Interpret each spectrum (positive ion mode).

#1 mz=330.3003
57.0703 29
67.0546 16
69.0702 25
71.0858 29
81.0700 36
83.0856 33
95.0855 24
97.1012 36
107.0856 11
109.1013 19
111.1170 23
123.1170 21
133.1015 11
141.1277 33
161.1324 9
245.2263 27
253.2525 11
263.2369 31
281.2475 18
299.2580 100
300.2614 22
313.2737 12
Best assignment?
Composition C19H40NO3+; not identified further. (p = 1.00). Retention time: 414 s.

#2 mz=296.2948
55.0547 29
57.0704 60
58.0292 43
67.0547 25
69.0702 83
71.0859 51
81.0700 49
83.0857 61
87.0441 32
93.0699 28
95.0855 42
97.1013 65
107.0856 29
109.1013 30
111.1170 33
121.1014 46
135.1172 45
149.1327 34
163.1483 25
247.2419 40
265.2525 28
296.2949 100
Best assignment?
Level 3: related to FA 18:1 amide, with +CH2 (+14.0157 Da). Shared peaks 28, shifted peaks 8. Ion C19H38NO+, neutral C19H37NO. Suggests one more CH2 (methylated form or homolog). The link is tentative. Retention time: 415 s.

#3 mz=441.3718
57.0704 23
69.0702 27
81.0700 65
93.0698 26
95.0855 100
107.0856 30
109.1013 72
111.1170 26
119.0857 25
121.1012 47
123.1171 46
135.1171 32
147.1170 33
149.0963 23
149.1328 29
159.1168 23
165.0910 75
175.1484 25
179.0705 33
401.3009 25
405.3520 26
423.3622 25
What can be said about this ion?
Composition C30H49O2+; not identified further. (p = 1.00). Retention time: 418 s.

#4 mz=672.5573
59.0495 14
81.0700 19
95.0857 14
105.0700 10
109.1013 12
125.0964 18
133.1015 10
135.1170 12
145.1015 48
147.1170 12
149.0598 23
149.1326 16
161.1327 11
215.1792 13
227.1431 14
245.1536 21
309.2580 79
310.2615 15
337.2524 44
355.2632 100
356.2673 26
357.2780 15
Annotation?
Ion C42H74NO5+, likely [M+NH4]+ of C42H70O5; structure open. Likely class: Steroids and steroid derivatives. (p = 0.88). Retention time: 423 s.
Structure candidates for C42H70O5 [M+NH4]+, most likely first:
12-keto lithocholic acid-oleic acid, CCCCCCCCC=CCCCCCCCC(=O)OC1CCC2(C)C(CCC3C2CC(=O)C2(C)C(C(C)CCC(=O)O)CCC32)C1 (in silico) (10%)
other (90%)

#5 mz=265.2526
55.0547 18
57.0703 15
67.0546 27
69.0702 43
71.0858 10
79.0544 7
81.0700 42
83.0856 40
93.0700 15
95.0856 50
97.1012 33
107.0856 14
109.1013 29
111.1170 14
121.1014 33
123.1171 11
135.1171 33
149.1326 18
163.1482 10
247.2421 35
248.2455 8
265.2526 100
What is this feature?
Composition C18H33O+; not identified further. (p = 1.00). Retention time: 424 s.

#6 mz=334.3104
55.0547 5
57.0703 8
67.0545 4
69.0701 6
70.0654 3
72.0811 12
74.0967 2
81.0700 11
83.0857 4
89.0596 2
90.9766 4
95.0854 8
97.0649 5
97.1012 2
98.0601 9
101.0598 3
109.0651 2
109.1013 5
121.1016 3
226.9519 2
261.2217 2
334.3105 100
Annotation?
Composition C22H40NO+; not identified further. (p = 1.00). Retention time: 424 s.

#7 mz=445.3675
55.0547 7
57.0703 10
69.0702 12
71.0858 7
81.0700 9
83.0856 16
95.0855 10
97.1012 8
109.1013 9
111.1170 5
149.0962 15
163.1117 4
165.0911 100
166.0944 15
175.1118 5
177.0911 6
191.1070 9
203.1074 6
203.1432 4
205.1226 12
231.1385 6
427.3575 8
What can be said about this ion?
Composition C29H49O3+; not identified further. Likely class: Prenol lipids. (p = 1.00). Retention time: 425 s.

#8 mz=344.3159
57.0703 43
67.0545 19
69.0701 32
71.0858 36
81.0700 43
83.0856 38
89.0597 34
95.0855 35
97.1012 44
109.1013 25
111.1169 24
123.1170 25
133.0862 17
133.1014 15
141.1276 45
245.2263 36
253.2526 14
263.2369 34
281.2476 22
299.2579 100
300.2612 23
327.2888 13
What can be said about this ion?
Ion C20H42NO3+, likely [M+NH4]+ of C20H38O3; structure open. (p = 0.97). Retention time: 426 s.

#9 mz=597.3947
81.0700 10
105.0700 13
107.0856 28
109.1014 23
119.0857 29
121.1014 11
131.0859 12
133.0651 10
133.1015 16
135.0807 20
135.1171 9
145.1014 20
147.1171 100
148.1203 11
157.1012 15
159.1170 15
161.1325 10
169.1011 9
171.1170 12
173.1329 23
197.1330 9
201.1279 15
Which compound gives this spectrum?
Composition C40H53O4+; not identified further. (p = 1.00). Retention time: 429 s.

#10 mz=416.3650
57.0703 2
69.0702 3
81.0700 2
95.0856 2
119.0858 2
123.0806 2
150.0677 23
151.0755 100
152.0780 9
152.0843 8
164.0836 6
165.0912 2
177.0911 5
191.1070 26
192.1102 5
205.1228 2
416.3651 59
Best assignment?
No confident match or formula. Retention time: 433 s.

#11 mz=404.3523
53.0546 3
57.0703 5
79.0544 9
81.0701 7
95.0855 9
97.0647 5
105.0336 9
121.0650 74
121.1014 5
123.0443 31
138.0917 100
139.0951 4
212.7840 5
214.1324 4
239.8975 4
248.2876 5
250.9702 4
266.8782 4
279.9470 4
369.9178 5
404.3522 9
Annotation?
Ion C26H46NO2+, likely [M+H]+ of C26H45NO2; structure open. (p = 0.92). Retention time: 434 s.
Structure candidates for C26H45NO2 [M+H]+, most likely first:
C18 0 N-Acyl Tyramine, CCCCCCCCCCCCCCCCCC(=O)NCCc1ccc(O)cc1 (in silico) (6%)
CCCCCCCCCCCCCCCCCC(=O)NCCc1cccc(O)c1 (in silico) (5%)
other (89%)

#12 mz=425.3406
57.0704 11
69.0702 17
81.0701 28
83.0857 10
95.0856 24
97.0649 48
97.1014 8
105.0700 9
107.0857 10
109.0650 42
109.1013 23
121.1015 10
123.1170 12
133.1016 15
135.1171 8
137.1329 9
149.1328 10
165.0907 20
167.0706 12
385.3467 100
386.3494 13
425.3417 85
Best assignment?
Composition C29H45O2+; not identified further. Likely class: Steroids and steroid derivatives. (p = 1.00). Retention time: 439 s.

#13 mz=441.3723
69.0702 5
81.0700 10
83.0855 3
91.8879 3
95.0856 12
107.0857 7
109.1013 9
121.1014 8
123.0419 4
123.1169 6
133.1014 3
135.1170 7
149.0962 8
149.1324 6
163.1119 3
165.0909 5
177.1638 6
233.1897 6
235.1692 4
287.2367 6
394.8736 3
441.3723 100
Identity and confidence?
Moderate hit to 11-oxo-alpha-amyrin, CC1CCC2(C)CCC3(C)C(=CC(=O)C4C5(C)CCC(O)C(C)(C)C5CCC43C)C2C1C; C30H48O2 as [M+H]+. The formula is firmer than the structure. Retention time: 444 s.

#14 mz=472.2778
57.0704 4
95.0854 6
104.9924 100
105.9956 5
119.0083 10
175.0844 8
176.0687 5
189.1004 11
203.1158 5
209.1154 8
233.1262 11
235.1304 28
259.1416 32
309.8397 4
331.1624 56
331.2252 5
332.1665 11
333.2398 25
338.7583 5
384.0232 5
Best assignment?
Unassigned. Retention time: 446 s.

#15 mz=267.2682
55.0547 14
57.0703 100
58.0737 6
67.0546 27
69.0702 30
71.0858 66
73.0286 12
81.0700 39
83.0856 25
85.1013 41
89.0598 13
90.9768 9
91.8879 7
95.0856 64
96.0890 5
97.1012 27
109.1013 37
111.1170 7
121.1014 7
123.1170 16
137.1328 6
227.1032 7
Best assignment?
Composition C18H35O+; not identified further. Likely class: Fatty Acyls. (p = 1.00). Retention time: 447 s.

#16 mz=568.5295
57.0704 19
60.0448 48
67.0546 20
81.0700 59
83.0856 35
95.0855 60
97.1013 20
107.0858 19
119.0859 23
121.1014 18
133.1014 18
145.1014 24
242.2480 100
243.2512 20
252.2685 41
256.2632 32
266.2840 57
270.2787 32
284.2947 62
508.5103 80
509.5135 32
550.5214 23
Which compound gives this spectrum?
Ion C35H70NO4+, likely [M+H]+ of C35H69NO4; structure open. (p = 0.88). Retention time: 448 s.

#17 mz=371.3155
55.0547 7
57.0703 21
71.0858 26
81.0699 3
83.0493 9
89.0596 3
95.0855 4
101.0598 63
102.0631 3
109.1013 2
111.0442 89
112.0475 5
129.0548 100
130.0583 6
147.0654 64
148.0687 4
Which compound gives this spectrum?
[M+H]+, C22H42O4, CCCCC(CC)COC(=O)CCCCC(=O)OCC(CC)CCCC, Di(2-ethylhexyl) adipate [level 2]. Retention time: 449 s.

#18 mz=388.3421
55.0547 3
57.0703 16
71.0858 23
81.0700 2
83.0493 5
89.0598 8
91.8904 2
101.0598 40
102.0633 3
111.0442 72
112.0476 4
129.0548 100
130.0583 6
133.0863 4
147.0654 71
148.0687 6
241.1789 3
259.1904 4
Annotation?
[M+NH4]+ of C22H42O4: Di(2-ethylhexyl) adipate, CCCCC(CC)COC(=O)CCCCC(=O)OCC(CC)CCCC. (p = 0.92). Retention time: 451 s.
Structure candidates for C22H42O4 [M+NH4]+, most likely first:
Di(2-ethylhexyl) adipate, CCCCC(CC)COC(=O)CCCCC(=O)OCC(CC)CCCC (92%)
other (8%)

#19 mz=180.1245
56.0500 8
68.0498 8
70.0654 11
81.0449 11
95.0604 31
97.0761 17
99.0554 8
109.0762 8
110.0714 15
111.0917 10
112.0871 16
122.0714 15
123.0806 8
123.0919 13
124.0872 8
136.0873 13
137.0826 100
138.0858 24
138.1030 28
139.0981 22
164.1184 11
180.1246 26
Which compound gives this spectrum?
Ion formula probably C8H14N5+. (p = 0.58). Retention time: 453 s.

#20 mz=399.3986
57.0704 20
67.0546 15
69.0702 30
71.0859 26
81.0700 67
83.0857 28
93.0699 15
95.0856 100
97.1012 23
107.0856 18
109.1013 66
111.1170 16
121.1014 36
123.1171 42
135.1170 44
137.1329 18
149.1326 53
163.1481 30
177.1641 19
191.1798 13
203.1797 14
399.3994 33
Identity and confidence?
Composition C29H51+; not identified further. Likely class: Steroids and steroid derivatives. (p = 0.92). Retention time: 455 s.

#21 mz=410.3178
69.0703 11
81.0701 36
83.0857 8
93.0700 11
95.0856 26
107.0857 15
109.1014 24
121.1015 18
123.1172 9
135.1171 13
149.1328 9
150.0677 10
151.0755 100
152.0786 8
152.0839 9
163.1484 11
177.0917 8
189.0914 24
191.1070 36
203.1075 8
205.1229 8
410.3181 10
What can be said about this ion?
Formula only (level 4): ion C28H42O2+; adduct uncertain. Retention time: 456 s.

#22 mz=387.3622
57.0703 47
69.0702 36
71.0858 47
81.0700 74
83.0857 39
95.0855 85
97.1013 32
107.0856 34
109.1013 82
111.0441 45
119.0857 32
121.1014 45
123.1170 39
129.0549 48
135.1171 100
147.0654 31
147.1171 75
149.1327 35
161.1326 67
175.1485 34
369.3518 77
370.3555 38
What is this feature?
Composition C27H47O+; not identified further. (p = 1.00). Retention time: 458 s.

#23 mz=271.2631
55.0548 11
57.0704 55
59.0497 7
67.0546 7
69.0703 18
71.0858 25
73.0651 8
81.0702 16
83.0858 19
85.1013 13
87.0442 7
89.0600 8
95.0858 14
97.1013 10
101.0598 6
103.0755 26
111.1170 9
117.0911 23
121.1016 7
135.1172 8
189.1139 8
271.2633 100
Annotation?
Ion C17H35O2+, likely [M+H]+ of C17H34O2; structure open. (p = 0.95). Retention time: 460 s.
Structure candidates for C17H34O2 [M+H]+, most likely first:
Methyl hexadecanoate, CCCCCCCCCCCCCCCC(=O)OC (37%)
other (63%)

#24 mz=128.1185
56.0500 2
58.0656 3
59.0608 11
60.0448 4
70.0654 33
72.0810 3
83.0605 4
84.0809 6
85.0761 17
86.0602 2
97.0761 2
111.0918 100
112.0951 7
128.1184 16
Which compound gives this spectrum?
Level 3: related to the [M+H]+ ion of 1-Methylhistamine, Cn1cnc(CCN)c1, with +H2 (+2.0157 Da). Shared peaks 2, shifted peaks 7. So [M+H]+ of C6H13N3. The link is tentative. Retention time: 462 s.

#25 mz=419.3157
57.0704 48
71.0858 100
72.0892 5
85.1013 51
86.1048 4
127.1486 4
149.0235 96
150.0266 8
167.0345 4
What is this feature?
Level 4: C26H43O4+. Retention time: 463 s.

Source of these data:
Sample origin: Homo sapiens
MS platform: Q Exactive
Study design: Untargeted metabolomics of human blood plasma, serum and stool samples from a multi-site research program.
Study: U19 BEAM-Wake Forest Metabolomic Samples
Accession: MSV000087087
